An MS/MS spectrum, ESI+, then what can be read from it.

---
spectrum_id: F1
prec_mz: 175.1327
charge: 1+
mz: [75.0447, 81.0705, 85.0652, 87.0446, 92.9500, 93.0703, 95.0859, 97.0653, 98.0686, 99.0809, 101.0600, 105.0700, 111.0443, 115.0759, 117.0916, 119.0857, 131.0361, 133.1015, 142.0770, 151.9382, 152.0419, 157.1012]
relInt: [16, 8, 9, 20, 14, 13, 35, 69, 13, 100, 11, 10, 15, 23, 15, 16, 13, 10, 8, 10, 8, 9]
annotation: ["C3H7O2+", "C6H9+", "C5H9O+", "C4H7O2+", null, "C7H9+", "C7H11+", "C6H9O+", null, "C6H11O+", "C5H9O2+", "C8H9+", null, "C6H11O2+", "C6H13O2+", null, null, null, null, null, null, null]
Assignment: Likely formula C9H18O3 ([M+H]+, ion C9H19O3+). Elutes at 199 s.

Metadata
MS platform: Q Exactive
Study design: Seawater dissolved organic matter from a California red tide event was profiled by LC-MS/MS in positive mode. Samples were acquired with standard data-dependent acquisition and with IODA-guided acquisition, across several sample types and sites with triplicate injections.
Run type: blank
Method: IODA acquisition, positive mode
Study: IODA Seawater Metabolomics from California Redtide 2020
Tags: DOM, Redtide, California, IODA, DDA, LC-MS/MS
